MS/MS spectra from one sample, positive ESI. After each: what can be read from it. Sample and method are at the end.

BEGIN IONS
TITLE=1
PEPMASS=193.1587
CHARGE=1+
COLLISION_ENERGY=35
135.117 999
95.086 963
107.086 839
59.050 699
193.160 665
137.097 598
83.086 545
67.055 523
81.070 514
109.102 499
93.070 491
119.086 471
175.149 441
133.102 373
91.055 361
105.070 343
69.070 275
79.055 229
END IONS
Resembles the [M+H]+ spectrum of b-Caryophyllene oxide (C=C1CCC2OC2(C)CCC2C1CC2(C)C, m/z 221.1900); the precursor differs by -C2H4. (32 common, 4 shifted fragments) That gives C13H20O ([M+H]+). The link is tentative. Observed at 597 s.
Peaks:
59.050: C3H7O+ (C10H14 lost)
67.055: C5H7+ (C8H14O lost)
69.070: C5H9+ (C8H12O lost)
79.055: C6H7+ (C7H14O lost)
81.070: C6H9+ (C7H12O lost)
83.086: C6H11+ (C7H10O lost)
91.055: C7H7+ (C6H14O lost)
93.070: C7H9+ (C6H12O lost)
95.086: C7H11+ (C6H10O lost)
105.070: C8H9+ (C5H12O lost)
107.086: C8H11+ (C5H10O lost)
109.102: C8H13+ (C5H8O lost)
119.086: C9H11+ (C4H10O lost)
133.102: C10H13+ (C3H8O lost)
135.117: C10H15+ (C3H6O lost)
137.097: C9H13O+ (C4H8 lost)
175.149: C13H19+ (H2O lost)
193.160: precursor

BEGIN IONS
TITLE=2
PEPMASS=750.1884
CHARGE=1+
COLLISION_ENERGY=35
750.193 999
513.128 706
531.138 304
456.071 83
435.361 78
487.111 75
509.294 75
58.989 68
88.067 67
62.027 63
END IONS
No confident match or formula. Observed at 539 s.

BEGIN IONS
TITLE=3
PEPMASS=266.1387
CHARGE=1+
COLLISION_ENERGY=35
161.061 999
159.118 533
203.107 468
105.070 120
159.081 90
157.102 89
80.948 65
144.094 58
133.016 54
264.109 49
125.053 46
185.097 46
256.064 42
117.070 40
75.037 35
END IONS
Ion C14H20NO4+, likely [M+NH4]+ of C14H16O4; structure open. Observed at 528 s.
Peaks:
105.070: C8H9+ (C6H11NO4 lost)
157.102: C12H13+ (C2H7NO4 lost)
159.081: C11H11O+ (C3H9NO3 lost)
159.118: C12H15+ (C2H5NO4 lost)
161.061: C10H9O2+ (C4H11NO2 lost)
185.097: C13H13O+ (CH7NO3 lost)
203.107: C13H15O2+ (CH5NO2 lost)

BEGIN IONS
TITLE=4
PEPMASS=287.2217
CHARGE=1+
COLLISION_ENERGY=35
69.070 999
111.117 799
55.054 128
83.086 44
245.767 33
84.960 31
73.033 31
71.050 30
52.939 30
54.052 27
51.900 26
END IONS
[M+H]+, C16H30O4, CC(C)C(=O)OCC(C)(C)C(OC(=O)C(C)C)C(C)C, 2,2,4-Trimethyl-1,3-pentadienol diisobutyrate [level 2]. Observed at 447 s.
Peaks:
55.054: C4H7+
69.070: C5H9+
71.050: C4H7O+ (*C(=O)C(C)C)
83.086: C6H11+
111.117: C8H15+ (C8H16O4 lost)

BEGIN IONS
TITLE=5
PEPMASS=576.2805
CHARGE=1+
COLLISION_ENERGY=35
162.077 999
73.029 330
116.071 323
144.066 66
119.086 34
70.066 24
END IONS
Precursor ion composition C30H42NO10+; no structure assigned. Observed at 581 s.
Peaks:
73.029: C3H5O2+
162.077: C6H12NO4+

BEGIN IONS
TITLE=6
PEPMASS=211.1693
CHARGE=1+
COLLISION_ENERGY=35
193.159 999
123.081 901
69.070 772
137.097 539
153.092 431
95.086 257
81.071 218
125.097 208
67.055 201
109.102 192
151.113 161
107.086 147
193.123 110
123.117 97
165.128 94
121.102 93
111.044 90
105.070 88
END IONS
Ion C13H23O2+, likely [M+H]+ of C13H22O2; structure open. Observed at 535 s.
Peaks:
67.055: C5H7+ (C8H16O2 lost)
69.070: C5H9+ (C8H14O2 lost)
81.071: C6H9+ (C7H14O2 lost)
95.086: C7H11+ (C6H12O2 lost)
105.070: C8H9+ (C5H14O2 lost)
107.086: C8H11+ (C5H12O2 lost)
109.102: C8H13+ (C5H10O2 lost)
111.044: C6H7O2+ (C7H16 lost)
121.102: C9H13+ (C4H10O2 lost)
123.081: C8H11O+ (C5H12O lost)
123.117: C9H15+ (C4H8O2 lost)
125.097: C8H13O+ (C5H10O lost)
137.097: C9H13O+ (C4H10O lost)
151.113: C10H15O+ (C3H8O lost)
153.092: C9H13O2+ (C4H10 lost)
165.128: C11H17O+ (C2H6O lost)
193.159: C13H21O+ (H2O lost)

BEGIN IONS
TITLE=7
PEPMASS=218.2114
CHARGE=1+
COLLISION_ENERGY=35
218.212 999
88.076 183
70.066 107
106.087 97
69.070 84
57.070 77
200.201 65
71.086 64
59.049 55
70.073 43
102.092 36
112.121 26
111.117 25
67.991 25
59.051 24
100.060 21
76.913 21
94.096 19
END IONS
Composition C12H28NO2+; not identified further. Class: Organonitrogen compounds. Observed at 490 s.
Peaks:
57.070: C4H9+ (C8H19NO2 lost)
59.049: C3H7O+ (C9H21NO lost)
69.070: C5H9+ (C7H19NO2 lost)
70.066: C4H8N+ (C8H20O2 lost)
71.086: C5H11+ (C7H17NO2 lost)
88.076: C4H10NO+ (C8H18O lost)
102.092: C5H12NO+ (C7H16O lost)
106.087: C4H12NO2+ (C8H16 lost)
111.117: C8H15+ (C4H13NO2 lost)
200.201: C12H26NO+ (H2O lost)
218.212: precursor

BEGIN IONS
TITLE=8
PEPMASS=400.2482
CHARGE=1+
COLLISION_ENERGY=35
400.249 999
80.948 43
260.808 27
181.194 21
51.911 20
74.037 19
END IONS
No annotation. Observed at 572 s.

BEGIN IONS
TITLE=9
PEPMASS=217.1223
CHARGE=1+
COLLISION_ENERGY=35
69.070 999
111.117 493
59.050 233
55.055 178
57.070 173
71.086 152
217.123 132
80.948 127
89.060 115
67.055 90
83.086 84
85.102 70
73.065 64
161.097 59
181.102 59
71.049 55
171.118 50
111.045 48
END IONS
Composition C14H17O2+; not identified further. Observed at 578 s.
Peaks:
55.055: C4H7+ (C10H10O2 lost)
57.070: C4H9+ (C10H8O2 lost)
59.050: C3H7O+ (C11H10O lost)
67.055: C5H7+ (C9H10O2 lost)
69.070: C5H9+ (C9H8O2 lost)
71.049: C4H7O+ (C10H10O lost)
71.086: C5H11+ (C9H6O2 lost)
73.065: C4H9O+ (C10H8O lost)
83.086: C6H11+ (C8H6O2 lost)
85.102: C6H13+ (C8H4O2 lost)
111.045: C6H7O2+ (C8H10 lost)
161.097: C11H13O+ (C3H4O lost)
171.118: C13H15+ (CH2O2 lost)
181.102: C14H13+ (2 H2O lost)
217.123: precursor

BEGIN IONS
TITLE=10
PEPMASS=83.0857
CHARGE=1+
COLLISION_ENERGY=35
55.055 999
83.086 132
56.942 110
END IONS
Composition C6H11+; not identified further. Observed at 518 s.
Peaks:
55.055: C4H7+ (C2H4 lost)
83.086: precursor

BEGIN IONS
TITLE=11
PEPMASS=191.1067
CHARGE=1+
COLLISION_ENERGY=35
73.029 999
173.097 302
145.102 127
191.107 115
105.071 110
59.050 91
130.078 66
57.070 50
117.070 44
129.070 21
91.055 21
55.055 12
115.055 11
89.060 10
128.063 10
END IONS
Composition C12H15O2+; not identified further. Observed at 555 s.
Peaks:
57.070: C4H9+ (C8H6O2 lost)
59.050: C3H7O+ (C9H8O lost)
73.029: C3H5O2+ (C9H10 lost)
105.071: C8H9+ (C4H6O2 lost)
117.070: C9H9+ (C3H6O2 lost)
145.102: C11H13+ (CH2O2 lost)
173.097: C12H13O+ (H2O lost)
191.107: precursor

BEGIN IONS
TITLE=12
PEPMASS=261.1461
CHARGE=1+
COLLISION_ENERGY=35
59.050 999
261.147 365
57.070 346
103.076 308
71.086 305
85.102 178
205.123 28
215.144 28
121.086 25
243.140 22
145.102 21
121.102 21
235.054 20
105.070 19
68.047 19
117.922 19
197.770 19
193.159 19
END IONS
Composition C14H22NaO3+; not identified further. This ion alone may not settle the call. Observed at 597 s.
Peaks:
57.070: C4H9+
59.050: C3H7O+
71.086: C5H11+ (C9H11NaO3 lost)
85.102: C6H13+ (C8H9NaO3 lost)
103.076: C5H11O2+ (C9H11NaO lost)
261.147: precursor

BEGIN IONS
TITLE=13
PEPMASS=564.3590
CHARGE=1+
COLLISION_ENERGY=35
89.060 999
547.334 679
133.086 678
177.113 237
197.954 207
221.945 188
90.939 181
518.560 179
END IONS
Best structure, with high confidence: dodecaethylene glycol, OCCOCCOCCOCCOCCOCCOCCOCCOCCOCCOCCOCCO (C24H50O13, [M+NH4]+). Class: Organooxygen compounds. Observed at 470 s.
Chance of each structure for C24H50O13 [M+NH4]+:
dodecaethylene glycol, OCCOCCOCCOCCOCCOCCOCCOCCOCCOCCOCCOCCO 0.92
not listed 0.08
Peaks:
89.060: C4H9O2+ (*CCOCCO)
133.086: C6H13O3+ (*CCOCCOCCO)
177.113: C8H17O4+ (*CCOCCOCCOCCO)
547.334: C24H51O13+ (NH3 lost)

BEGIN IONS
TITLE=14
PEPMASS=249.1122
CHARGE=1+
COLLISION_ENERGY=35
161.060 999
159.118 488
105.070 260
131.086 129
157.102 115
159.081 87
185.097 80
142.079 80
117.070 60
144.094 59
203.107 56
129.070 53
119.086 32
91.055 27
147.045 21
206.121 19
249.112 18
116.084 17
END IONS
Ion C14H17O4+, likely [M+H]+ of C14H16O4; structure open. Observed at 527 s.
Peaks:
105.070: C8H9+ (C6H8O4 lost)
117.070: C9H9+ (C5H8O4 lost)
129.070: C10H9+ (C4H8O4 lost)
131.086: C10H11+ (C4H6O4 lost)
157.102: C12H13+ (C2H4O4 lost)
159.081: C11H11O+ (C3H6O3 lost)
159.118: C12H15+ (C2H2O4 lost)
161.060: C10H9O2+ (C4H8O2 lost)
185.097: C13H13O+ (CH2O2 + H2O lost)
203.107: C13H15O2+ (CH2O2 lost)
249.112: precursor

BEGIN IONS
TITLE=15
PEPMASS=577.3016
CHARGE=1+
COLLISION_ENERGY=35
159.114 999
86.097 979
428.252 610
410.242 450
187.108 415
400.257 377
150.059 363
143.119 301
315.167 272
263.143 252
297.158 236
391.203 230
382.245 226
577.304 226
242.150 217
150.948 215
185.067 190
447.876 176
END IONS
Ion C24H45N6O8S+, likely [M+H]+ of C24H44N6O8S; structure open. Class: Carboxylic acids and derivatives. Observed at 468 s.
Peaks:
86.097: C5H12N+
143.119: C7H15N2O+
150.059: C5H12NO2S+
159.114: C7H15N2O2+
187.108: C8H15N2O3+
242.150: C9H18N6O2+•
297.158: C13H21N4O4+
315.167: C13H23N4O5+
391.203: C16H31N4O5S+ (C8H14N2O3 lost)
400.257: C18H34N5O5+ (C6H11NO3S lost)
410.242: C19H32N5O5+ (C5H13NO3S lost)
428.252: C19H34N5O6+ (C5H11NO2S lost)
577.304: precursor

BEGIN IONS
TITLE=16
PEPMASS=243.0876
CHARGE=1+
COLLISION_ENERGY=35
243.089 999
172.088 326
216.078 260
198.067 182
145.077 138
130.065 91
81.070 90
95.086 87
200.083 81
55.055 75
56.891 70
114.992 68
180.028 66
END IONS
Tentative: lumichrome (C12H10N4O2, [M+H]+), Cc1cc2nc3[nH]c(=O)[nH]c(=O)c3nc2cc1C, or a close isomer. Compound class: Pteridines and derivatives. Observed at 507 s.
Peaks:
145.077: C9H9N2+ (C3H2N2O2 lost)
172.088: C10H10N3+ (C2HNO2 lost)
198.067: C11H8N3O+ (CH3NO lost)
200.083: C11H10N3O+ (HNCO lost)
216.078: C11H10N3O2+ (HCN lost)
243.089: precursor

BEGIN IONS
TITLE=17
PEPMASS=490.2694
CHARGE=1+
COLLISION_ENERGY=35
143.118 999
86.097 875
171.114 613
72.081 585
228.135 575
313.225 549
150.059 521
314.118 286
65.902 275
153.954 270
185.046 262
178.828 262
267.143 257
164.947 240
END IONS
Ion C21H40N5O6S+, likely [M+H]+ of C21H39N5O6S; structure open. Observed at 454 s.
Peaks:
72.081: C4H10N+
86.097: C5H12N+
143.118: C7H15N2O+
150.059: C5H12NO2S+
171.114: C8H15N2O2+
228.135: C10H18N3O3+
267.143: C15H23O2S+
313.225: C15H29N4O3+ (C6H11NO3S lost)
314.118: C13H20N3O4S+ (C8H20N2O2 lost)

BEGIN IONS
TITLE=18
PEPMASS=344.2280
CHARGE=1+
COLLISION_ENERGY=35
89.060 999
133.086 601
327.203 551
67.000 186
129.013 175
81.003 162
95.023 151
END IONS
Best structure, with high confidence: heptaethylene glycol, OCCOCCOCCOCCOCCOCCOCCO (C14H30O8, [M+NH4]+). Class: Organooxygen compounds. Observed at 398 s.
Chance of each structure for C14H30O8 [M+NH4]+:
heptaethylene glycol, OCCOCCOCCOCCOCCOCCOCCO 0.91
not listed 0.09
Peaks:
89.060: C4H9O2+ (*CCOCCO)
133.086: C6H13O3+ (*CCOCCOCCO)
327.203: C14H31O8+ (NH3 lost)

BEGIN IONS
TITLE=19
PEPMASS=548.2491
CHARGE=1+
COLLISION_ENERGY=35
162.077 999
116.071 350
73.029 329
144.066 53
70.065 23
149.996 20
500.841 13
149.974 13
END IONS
Precursor ion composition C28H38NO10+; no structure assigned. Observed at 560 s.
Peaks:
73.029: C3H5O2+
162.077: C6H12NO4+

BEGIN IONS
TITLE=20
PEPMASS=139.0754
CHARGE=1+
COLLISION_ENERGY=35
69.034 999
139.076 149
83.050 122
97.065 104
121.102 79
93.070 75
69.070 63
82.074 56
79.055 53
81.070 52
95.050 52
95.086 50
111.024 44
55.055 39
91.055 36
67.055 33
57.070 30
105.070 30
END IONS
Composition C8H11O2+; not identified further. Observed at 522 s.
Peaks:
69.034: C4H5O+ (C4H6O lost)
69.070: C5H9+ (C3H2O2 lost)
79.055: C6H7+ (C2H4O2 lost)
81.070: C6H9+ (C2H2O2 lost)
83.050: C5H7O+ (C3H4O lost)
93.070: C7H9+ (CH2O2 lost)
95.050: C6H7O+ (C2H4O lost)
95.086: C7H11+ (CO2 lost)
97.065: C6H9O+ (C2H2O lost)
139.076: precursor

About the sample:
Organism: Vibrio cholerae
Instrument: Thermo Fusion Orbitrap
Material: bacterial cells
Genotype: wild type
Method: rp pos
Strain: N16961 background
Sample: sample source: Bacterial origin
Data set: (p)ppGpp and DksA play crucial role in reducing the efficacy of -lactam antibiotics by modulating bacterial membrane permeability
